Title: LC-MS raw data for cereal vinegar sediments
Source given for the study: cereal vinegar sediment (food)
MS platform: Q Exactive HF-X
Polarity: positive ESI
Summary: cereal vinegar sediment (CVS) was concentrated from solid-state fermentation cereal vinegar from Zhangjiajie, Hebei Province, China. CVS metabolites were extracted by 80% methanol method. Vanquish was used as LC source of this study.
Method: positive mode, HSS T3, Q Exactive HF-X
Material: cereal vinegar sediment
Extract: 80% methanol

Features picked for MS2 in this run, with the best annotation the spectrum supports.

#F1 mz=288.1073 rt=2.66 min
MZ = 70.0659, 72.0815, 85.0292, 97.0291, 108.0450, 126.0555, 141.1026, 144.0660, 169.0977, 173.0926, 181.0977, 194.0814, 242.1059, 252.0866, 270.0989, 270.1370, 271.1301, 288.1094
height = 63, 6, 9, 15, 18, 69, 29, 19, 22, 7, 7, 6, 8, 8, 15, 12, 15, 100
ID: Composition C12H18NO7+; not identified further. This ion alone may not settle the call. Estimated probability 0.93.
Peaks:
  288.1094 = C12H18NO7+ precursor
  270.0989 = C12H16NO6+ loss of H2O
  194.0814 = C10H12NO3+ loss of C2H6O4
  144.0660 = C6H10NO3+
  126.0555 = C6H8NO2+
  108.0450 = C6H6NO+
  97.0291 = C5H5O2+
  85.0292 = C4H5O2+
  72.0815 = C4H10N+
  70.0659 = C4H8N+

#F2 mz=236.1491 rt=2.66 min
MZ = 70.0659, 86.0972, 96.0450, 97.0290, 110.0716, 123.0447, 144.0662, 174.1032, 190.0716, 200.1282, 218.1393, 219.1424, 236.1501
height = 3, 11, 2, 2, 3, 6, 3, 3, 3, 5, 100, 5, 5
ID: Likely formula C10H21NO5 ([M+H]+, ion C10H22NO5+). Likely class: Organooxygen compounds. Estimated probability 0.95.
Peaks:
  236.1501 = C10H22NO5+ precursor
  218.1393 = C10H20NO4+ loss of H2O
  200.1282 = C10H18NO3+ loss of 2 H2O
  123.0447 = C7H7O2+
  86.0972 = C5H12N+

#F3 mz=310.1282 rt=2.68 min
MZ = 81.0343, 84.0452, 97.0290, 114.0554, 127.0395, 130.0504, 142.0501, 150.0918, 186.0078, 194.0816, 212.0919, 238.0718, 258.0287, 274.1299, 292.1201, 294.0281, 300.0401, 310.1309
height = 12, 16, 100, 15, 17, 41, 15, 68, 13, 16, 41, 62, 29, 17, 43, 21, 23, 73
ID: Tentative composition C15H20NO6+. Estimated probability 0.72.
Peaks:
  310.1309 = C15H20NO6+ precursor
  292.1201 = C15H18NO5+ loss of H2O
  238.0718 = C11H12NO5+ loss of C4H8O
  212.0919 = C10H14NO4+ loss of C5H6O2
  194.0816 = C10H12NO3+
  150.0918 = C9H12NO+
  142.0501 = C6H8NO3+
  130.0504 = C5H8NO3+
  127.0395 = C6H7O3+
  114.0554 = C5H8NO2+
  97.0290 = C5H5O2+
  84.0452 = C4H6NO+
  81.0343 = C5H5O+

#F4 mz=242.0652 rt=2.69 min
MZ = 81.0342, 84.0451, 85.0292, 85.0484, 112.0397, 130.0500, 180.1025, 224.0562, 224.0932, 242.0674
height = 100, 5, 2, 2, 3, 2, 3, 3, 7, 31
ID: Composition C10H12NO6+; not identified further. Estimated probability 0.97.
Peaks:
  242.0674 = C10H12NO6+ precursor
  84.0451 = C4H6NO+
  81.0342 = C5H5O+

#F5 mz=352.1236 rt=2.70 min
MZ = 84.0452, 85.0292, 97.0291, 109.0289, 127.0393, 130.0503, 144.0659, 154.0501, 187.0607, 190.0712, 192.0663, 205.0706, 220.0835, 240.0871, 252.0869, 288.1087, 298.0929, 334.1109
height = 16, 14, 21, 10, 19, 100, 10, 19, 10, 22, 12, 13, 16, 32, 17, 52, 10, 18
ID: Composition C13H22NO10+; not identified further. Estimated probability 1.00.
Peaks:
  298.0929 = C13H16NO7+ loss of 3 H2O
  288.1087 = C12H18NO7+ loss of CH2O2 + H2O
  252.0869 = C12H14NO5+
  240.0871 = C11H14NO5+
  220.0835 = C8H14NO6+
  192.0663 = C10H10NO3+
  190.0712 = C7H12NO5+
  187.0607 = C8H11O5+
  154.0501 = C7H8NO3+
  144.0659 = C6H10NO3+
  130.0503 = C5H8NO3+
  127.0393 = C6H7O3+
  109.0289 = C6H5O2+
  97.0291 = C5H5O2+
  85.0292 = C4H5O2+
  84.0452 = C4H6NO+

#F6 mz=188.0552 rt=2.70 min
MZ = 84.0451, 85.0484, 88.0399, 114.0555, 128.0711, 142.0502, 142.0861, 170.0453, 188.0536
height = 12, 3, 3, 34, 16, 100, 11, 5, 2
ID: Composition C7H10NO5+; not identified further. Likely class: Carboxylic acids and derivatives. Estimated probability 1.00.
Peaks:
  170.0453 = C7H8NO4+ loss of H2O
  142.0502 = C6H8NO3+ loss of CH2O2
  114.0555 = C5H8NO2+ loss of C2H2O3
  84.0451 = C4H6NO+

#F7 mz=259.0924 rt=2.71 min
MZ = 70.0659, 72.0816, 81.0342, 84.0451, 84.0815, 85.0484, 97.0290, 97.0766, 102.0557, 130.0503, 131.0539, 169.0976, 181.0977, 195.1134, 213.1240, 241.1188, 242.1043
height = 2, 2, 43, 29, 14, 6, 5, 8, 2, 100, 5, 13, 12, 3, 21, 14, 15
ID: Tentative composition C10H15N2O6+. Likely class: Carboxylic acids and derivatives. Estimated probability 0.84.
Peaks:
  181.0977 = C9H13N2O2+ loss of CH2O4
  169.0976 = C8H13N2O2+ loss of C2H2O4
  130.0503 = C5H8NO3+
  97.0766 = C5H9N2+
  97.0290 = C5H5O2+
  84.0815 = C5H10N+
  84.0451 = C4H6NO+
  81.0342 = C5H5O+

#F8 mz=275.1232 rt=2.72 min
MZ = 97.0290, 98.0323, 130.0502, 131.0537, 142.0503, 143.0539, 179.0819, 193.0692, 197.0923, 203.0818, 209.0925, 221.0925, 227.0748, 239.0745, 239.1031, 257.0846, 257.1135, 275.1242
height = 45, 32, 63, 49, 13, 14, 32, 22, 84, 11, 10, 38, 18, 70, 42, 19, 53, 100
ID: Likely formula C11H18N2O6 ([M+H]+, ion C11H19N2O6+). Estimated probability 0.97.
Peaks:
  275.1242 = C11H19N2O6+ precursor
  257.1135 = C11H17N2O5+ loss of H2O
  239.1031 = C11H15N2O4+ loss of 2 H2O
  221.0925 = C11H13N2O3+ loss of 3 H2O
  209.0925 = C10H13N2O3+ loss of CH6O3
  203.0818 = C11H11N2O2+ loss of H8O4
  197.0923 = C9H13N2O3+ loss of C2H6O3
  179.0819 = C9H11N2O2+ loss of C2H8O4
  142.0503 = C6H8NO3+
  130.0502 = C5H8NO3+
  97.0290 = C5H5O2+

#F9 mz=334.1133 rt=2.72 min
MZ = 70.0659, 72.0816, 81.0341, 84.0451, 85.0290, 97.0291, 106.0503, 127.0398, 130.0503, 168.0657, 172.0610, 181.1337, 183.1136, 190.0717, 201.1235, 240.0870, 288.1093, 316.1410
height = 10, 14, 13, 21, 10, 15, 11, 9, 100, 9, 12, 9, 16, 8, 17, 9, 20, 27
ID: Formula only (level 4): ion C13H20NO9+; adduct uncertain. Possibly an in-source product of F5.
Peaks:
  288.1093 = C12H18NO7+ loss of CH2O2
  240.0870 = C11H14NO5+ loss of C2H6O4
  190.0717 = C7H12NO5+
  172.0610 = C7H10NO4+
  168.0657 = C8H10NO3+
  130.0503 = C5H8NO3+
  127.0398 = C6H7O3+
  106.0503 = C3H8NO3+
  97.0291 = C5H5O2+
  85.0290 = C4H5O2+
  84.0451 = C4H6NO+
  81.0341 = C5H5O+
  72.0816 = C4H10N+
  70.0659 = C4H8N+

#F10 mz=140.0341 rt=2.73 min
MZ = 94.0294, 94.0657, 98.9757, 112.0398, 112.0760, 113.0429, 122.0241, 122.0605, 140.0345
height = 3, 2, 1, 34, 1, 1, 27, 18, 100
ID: Likely formula C6H5NO3 ([M+H]+, ion C6H6NO3+). Estimated probability 0.97.
Ranked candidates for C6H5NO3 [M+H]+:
  2-oxo-1H-pyridine-3-carboxylic acid, O=C(O)c1ccc[nH]c1=O, p=0.23
  5-hydroxy-6-oxo-1H-pyridine-2-carbaldehyde, O=Cc1ccc(O)c(=O)[nH]1, p=0.04
  none of these, p=0.73
Peaks:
  140.0345 = C6H6NO3+ precursor
  122.0241 = C6H4NO2+ loss of H2O
  112.0398 = C5H6NO2+ loss of CO
  94.0294 = C5H4NO+ loss of CH2O2

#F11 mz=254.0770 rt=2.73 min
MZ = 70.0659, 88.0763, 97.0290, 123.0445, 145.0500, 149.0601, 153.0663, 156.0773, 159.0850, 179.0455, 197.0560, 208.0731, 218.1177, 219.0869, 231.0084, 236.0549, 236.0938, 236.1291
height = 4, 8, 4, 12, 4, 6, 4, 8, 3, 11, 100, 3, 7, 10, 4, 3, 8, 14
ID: Ion C10H12N3O5+; neutral C10H11N3O5, RDBE 7; structure open.
Peaks:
  197.0560 = C8H9N2O4+ loss of C2H3NO
  179.0455 = C8H7N2O3+ loss of C2H5NO2
  156.0773 = C6H10N3O2+ loss of C4H2O3
  153.0663 = C7H9N2O2+
  149.0601 = C9H9O2+
  123.0445 = C7H7O2+
  70.0659 = C4H8N+

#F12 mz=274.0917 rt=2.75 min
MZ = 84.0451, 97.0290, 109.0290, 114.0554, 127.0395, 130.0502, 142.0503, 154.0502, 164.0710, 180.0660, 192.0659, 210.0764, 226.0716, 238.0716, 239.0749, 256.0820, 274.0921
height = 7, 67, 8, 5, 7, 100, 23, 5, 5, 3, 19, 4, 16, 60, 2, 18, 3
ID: Composition C11H16NO7+; not identified further. Likely class: Carboxylic acids and derivatives. Estimated probability 0.99.
Peaks:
  274.0921 = C11H16NO7+ precursor
  256.0820 = C11H14NO6+ loss of H2O
  238.0716 = C11H12NO5+ loss of 2 H2O
  226.0716 = C10H12NO5+ loss of CH4O2
  192.0659 = C10H10NO3+ loss of CH6O4
  164.0710 = C9H10NO2+
  154.0502 = C7H8NO3+
  142.0503 = C6H8NO3+
  130.0502 = C5H8NO3+
  127.0395 = C6H7O3+
  114.0554 = C5H8NO2+
  109.0290 = C6H5O2+
  97.0290 = C5H5O2+
  84.0451 = C4H6NO+

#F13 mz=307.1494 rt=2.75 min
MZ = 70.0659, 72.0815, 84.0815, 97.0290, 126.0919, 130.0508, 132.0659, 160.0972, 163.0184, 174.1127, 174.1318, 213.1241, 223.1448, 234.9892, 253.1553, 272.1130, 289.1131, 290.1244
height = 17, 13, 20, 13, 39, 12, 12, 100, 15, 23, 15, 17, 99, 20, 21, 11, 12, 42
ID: Tentative composition C12H23N2O7+. Estimated probability 0.72.
Peaks:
  290.1244 = C12H20NO7+ loss of NH3
  213.1241 = C10H17N2O3+ loss of C2H6O4
  174.1127 = C8H16NO3+
  160.0972 = C7H14NO3+
  132.0659 = C5H10NO3+
  130.0508 = C5H8NO3+
  126.0919 = C7H12NO+
  97.0290 = C5H5O2+
  84.0815 = C5H10N+
  72.0815 = C4H10N+
  70.0659 = C4H8N+

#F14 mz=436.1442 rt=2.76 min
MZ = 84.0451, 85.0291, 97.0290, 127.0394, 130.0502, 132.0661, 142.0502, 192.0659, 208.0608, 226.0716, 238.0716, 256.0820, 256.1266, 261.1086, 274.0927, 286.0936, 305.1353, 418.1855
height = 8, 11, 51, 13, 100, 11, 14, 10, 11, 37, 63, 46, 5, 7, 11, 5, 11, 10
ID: Composition C17H26NO12+; not identified further. Estimated probability 0.94.
Peaks:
  286.0936 = C12H16NO7+
  274.0927 = C11H16NO7+
  256.0820 = C11H14NO6+
  238.0716 = C11H12NO5+
  226.0716 = C10H12NO5+
  208.0608 = C10H10NO4+
  192.0659 = C10H10NO3+
  142.0502 = C6H8NO3+
  132.0661 = C5H10NO3+
  130.0502 = C5H8NO3+
  127.0394 = C6H7O3+
  97.0290 = C5H5O2+
  85.0291 = C4H5O2+
  84.0451 = C4H6NO+

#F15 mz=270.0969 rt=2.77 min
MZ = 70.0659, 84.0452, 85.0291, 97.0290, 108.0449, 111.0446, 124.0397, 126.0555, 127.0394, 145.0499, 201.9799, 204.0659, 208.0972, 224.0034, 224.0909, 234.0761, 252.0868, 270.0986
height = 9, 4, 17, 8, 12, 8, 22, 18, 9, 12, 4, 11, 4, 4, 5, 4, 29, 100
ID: Composition C12H16NO6+; not identified further. Estimated probability 1.00.
Peaks:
  270.0986 = C12H16NO6+ precursor
  252.0868 = C12H14NO5+ loss of H2O
  208.0972 = C11H14NO3+ loss of CH2O3
  204.0659 = C11H10NO3+ loss of CH6O3
  145.0499 = C6H9O4+
  127.0394 = C6H7O3+
  126.0555 = C6H8NO2+
  124.0397 = C6H6NO2+
  111.0446 = C6H7O2+
  108.0449 = C6H6NO+
  97.0290 = C5H5O2+
  85.0291 = C4H5O2+
  84.0452 = C4H6NO+
  70.0659 = C4H8N+

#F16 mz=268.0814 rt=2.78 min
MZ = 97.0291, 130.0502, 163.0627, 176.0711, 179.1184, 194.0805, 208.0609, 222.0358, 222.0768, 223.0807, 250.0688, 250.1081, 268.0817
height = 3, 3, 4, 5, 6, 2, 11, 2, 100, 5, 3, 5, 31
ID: Likely formula C12H13NO6 ([M+H]+, ion C12H14NO6+). Estimated probability 0.96.
Peaks:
  268.0817 = C12H14NO6+ precursor
  222.0768 = C11H12NO4+ loss of CH2O2
  208.0609 = C10H10NO4+ loss of C2H4O2
  176.0711 = C10H10NO2+ loss of C2H4O4

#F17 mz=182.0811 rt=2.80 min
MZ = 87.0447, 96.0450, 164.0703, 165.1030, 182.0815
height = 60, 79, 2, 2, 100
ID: Composition C9H12NO3+; not identified further. Estimated probability 1.00.
Peaks:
  182.0815 = C9H12NO3+ precursor
  96.0450 = C5H6NO+ loss of C4H6O2
  87.0447 = C4H7O2+ loss of C5H5NO

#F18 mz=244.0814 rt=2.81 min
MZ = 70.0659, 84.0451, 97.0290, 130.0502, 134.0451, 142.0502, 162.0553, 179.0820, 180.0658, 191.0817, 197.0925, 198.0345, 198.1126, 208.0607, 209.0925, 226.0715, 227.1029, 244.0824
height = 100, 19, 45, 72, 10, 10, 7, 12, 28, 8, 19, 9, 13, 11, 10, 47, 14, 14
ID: Likely formula C10H13NO6 ([M+H]+, ion C10H14NO6+). Estimated probability 0.97.
Peaks:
  244.0824 = C10H14NO6+ precursor
  226.0715 = C10H12NO5+ loss of H2O
  208.0607 = C10H10NO4+ loss of 2 H2O
  180.0658 = C9H10NO3+ loss of CH2O2 + H2O
  162.0553 = C9H8NO2+ loss of CH6O4
  142.0502 = C6H8NO3+
  134.0451 = C4H8NO4+
  130.0502 = C5H8NO3+
  97.0290 = C5H5O2+
  84.0451 = C4H6NO+
  70.0659 = C4H8N+

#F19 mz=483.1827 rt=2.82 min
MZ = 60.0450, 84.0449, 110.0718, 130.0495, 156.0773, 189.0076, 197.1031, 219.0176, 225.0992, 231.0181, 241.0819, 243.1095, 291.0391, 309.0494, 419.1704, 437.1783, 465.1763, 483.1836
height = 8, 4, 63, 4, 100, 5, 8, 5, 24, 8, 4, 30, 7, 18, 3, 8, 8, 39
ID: Likely formula C19H26N6O9 ([M+H]+, ion C19H27N6O9+). Likely class: Polypeptides. Estimated probability 0.95.
Peaks:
  483.1836 = C19H27N6O9+ precursor
  465.1763 = C19H25N6O8+ loss of H2O
  309.0494 = C13H11NO8+•
  225.0992 = C9H13N4O3+
  197.1031 = C7H17O6+
  156.0773 = C6H10N3O2+
  110.0718 = C5H8N3+
  84.0449 = C4H6NO+
  60.0450 = C2H6NO+

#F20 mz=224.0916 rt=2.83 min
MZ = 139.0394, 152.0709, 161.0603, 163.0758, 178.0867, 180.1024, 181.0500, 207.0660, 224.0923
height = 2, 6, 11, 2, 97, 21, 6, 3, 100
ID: Composition C11H14NO4+; not identified further. Estimated probability 1.00.
Peaks:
  224.0923 = C11H14NO4+ precursor
  181.0500 = C9H9O4+ loss of C2H5N
  180.1024 = C10H14NO2+ loss of CO2
  178.0867 = C10H12NO2+ loss of CH2O2
  161.0603 = C10H9O2+ loss of CH5NO2
  152.0709 = C8H10NO2+ loss of C3H4O2

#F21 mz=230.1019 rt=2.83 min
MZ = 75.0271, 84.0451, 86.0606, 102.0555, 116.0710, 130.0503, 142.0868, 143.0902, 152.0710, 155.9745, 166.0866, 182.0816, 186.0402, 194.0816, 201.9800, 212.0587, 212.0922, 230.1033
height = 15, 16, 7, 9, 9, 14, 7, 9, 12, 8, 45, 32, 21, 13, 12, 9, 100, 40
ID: Likely formula C10H15NO5 ([M+H]+, ion C10H16NO5+). Estimated probability 0.85.
Peaks:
  230.1033 = C10H16NO5+ precursor
  212.0922 = C10H14NO4+ loss of H2O
  194.0816 = C10H12NO3+ loss of 2 H2O
  186.0402 = C7H8NO5+ loss of C3H8
  182.0816 = C9H12NO3+ loss of CH4O2
  166.0866 = C9H12NO2+ loss of CH2O2 + H2O
  152.0710 = C8H10NO2+ loss of C2H6O3
  142.0868 = C7H12NO2+ loss of C3H4O3
  130.0503 = C5H8NO3+
  116.0710 = C5H10NO2+
  102.0555 = C4H8NO2+
  86.0606 = C4H8NO+
  84.0451 = C4H6NO+

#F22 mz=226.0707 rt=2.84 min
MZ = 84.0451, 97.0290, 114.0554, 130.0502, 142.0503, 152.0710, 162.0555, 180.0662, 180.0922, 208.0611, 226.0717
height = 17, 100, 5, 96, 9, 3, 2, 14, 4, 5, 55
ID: Composition C10H12NO5+; not identified further. Likely class: Carboxylic acids and derivatives. Estimated probability 1.00.
Peaks:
  226.0717 = C10H12NO5+ precursor
  208.0611 = C10H10NO4+ loss of H2O
  180.0662 = C9H10NO3+ loss of CH2O2
  142.0503 = C6H8NO3+ loss of C4H4O2
  130.0502 = C5H8NO3+ loss of C5H4O2
  114.0554 = C5H8NO2+
  97.0290 = C5H5O2+
  84.0451 = C4H6NO+

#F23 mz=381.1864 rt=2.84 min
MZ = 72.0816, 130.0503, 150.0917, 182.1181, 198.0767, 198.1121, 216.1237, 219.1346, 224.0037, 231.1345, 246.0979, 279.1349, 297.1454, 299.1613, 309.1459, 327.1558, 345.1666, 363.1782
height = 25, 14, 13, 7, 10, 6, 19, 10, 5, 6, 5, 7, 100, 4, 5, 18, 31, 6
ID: Likely formula C15H28N2O9 ([M+H]+, ion C15H29N2O9+). Likely class: Carboxylic acids and derivatives. Estimated probability 0.94.
Peaks:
  363.1782 = C15H27N2O8+ loss of H2O
  345.1666 = C15H25N2O7+ loss of 2 H2O
  327.1558 = C15H23N2O6+ loss of 3 H2O
  309.1459 = C15H21N2O5+ loss of H8O4
  299.1613 = C14H23N2O5+ loss of CH6O4
  297.1454 = C14H21N2O5+ loss of CH8O4
  279.1349 = C14H19N2O4+
  246.0979 = C10H16NO6+
  231.1345 = C10H19N2O4+
  219.1346 = C9H19N2O4+
  216.1237 = C10H18NO4+
  198.0767 = C9H12NO4+
  182.1181 = C10H16NO2+
  150.0917 = C9H12NO+
  130.0503 = C5H8NO3+
  72.0816 = C4H10N+

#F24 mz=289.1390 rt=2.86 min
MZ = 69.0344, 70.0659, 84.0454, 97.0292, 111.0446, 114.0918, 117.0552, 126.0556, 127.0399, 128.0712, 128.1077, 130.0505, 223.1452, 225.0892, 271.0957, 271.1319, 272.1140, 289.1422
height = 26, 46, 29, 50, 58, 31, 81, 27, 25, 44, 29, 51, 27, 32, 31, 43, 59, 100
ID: Composition C12H21N2O6+; not identified further. Estimated probability 0.99.
Peaks:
  289.1422 = C12H21N2O6+ precursor
  272.1140 = C12H18NO6+ loss of NH3
  130.0505 = C5H8NO3+
  128.1077 = C7H14NO+
  128.0712 = C6H10NO2+
  127.0399 = C6H7O3+
  126.0556 = C6H8NO2+
  117.0552 = C5H9O3+
  114.0918 = C6H12NO+
  111.0446 = C6H7O2+
  97.0292 = C5H5O2+
  84.0454 = C4H6NO+
  70.0659 = C4H8N+
  69.0344 = C4H5O+

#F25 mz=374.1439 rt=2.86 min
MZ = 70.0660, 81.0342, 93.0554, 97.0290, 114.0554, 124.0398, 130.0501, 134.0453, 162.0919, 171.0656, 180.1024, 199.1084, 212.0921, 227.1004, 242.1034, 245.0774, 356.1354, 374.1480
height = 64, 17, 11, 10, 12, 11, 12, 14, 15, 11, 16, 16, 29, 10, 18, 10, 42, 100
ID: Level 4: C16H24NO9+.
Peaks:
  374.1480 = C16H24NO9+ precursor
  356.1354 = C16H22NO8+ loss of H2O
  242.1034 = C11H16NO5+
  212.0921 = C10H14NO4+
  180.1024 = C10H14NO2+
  171.0656 = C8H11O4+
  162.0919 = C10H12NO+
  134.0453 = C4H8NO4+
  130.0501 = C5H8NO3+
  124.0398 = C6H6NO2+
  114.0554 = C5H8NO2+
  97.0290 = C5H5O2+
  93.0554 = C3H9O3+
  81.0342 = C5H5O+
  70.0660 = C4H8N+

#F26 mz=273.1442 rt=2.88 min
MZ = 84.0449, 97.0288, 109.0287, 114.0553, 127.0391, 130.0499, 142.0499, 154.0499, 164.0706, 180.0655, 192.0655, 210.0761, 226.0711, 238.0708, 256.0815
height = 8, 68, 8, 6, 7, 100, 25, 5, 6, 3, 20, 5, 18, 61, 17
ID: Composition C12H21N2O5+; not identified further. This ion alone may not settle the call. Estimated probability 0.93.
Peaks:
  210.0761 = C10H12NO4+ loss of C2H9NO
  192.0655 = C10H10NO3+ loss of C2H11NO2
  164.0706 = C9H10NO2+
  154.0499 = C7H8NO3+
  142.0499 = C6H8NO3+
  130.0499 = C5H8NO3+
  127.0391 = C6H7O3+
  114.0553 = C5H8NO2+
  109.0287 = C6H5O2+
  97.0288 = C5H5O2+
  84.0449 = C4H6NO+

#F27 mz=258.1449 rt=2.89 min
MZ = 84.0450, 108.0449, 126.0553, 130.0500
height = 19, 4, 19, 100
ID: Composition C11H20N3O4+; not identified further. Estimated probability 0.94.
Peaks:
  130.0500 = C5H8NO3+
  126.0553 = C6H8NO2+
  108.0449 = C6H6NO+
  84.0450 = C4H6NO+

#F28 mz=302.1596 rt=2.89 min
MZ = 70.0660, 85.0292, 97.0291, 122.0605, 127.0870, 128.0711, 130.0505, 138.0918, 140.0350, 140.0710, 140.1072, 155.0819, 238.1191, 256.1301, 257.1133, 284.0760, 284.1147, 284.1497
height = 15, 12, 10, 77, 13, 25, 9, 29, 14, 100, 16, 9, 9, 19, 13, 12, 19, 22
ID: Likely formula C14H23NO6 ([M+H]+, ion C14H24NO6+). Estimated probability 0.86.
Peaks:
  284.1497 = C14H22NO5+ loss of H2O
  140.1072 = C8H14NO+
  140.0710 = C7H10NO2+
  140.0350 = C6H6NO3+
  138.0918 = C8H12NO+
  130.0505 = C5H8NO3+
  128.0711 = C6H10NO2+
  122.0605 = C7H8NO+
  97.0291 = C5H5O2+
  85.0292 = C4H5O2+
  70.0660 = C4H8N+

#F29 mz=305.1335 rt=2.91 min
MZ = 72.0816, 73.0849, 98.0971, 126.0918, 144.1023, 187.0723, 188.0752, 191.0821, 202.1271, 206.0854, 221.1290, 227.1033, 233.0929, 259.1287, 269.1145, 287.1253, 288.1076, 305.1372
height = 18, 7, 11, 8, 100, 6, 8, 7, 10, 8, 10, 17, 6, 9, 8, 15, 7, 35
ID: Tentative composition C12H21N2O7+. This ion alone may not settle the call. Estimated probability 0.81.
Peaks:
  305.1372 = C12H21N2O7+ precursor
  287.1253 = C12H19N2O6+ loss of H2O
  269.1145 = C12H17N2O5+ loss of 2 H2O
  233.0929 = C12H13N2O3+ loss of H8O4
  227.1033 = C10H15N2O4+ loss of C2H6O3
  191.0821 = C10H11N2O2+
  187.0723 = C7H11N2O4+
  144.1023 = C7H14NO2+
  126.0918 = C7H12NO+
  98.0971 = C6H12N+
  72.0816 = C4H10N+
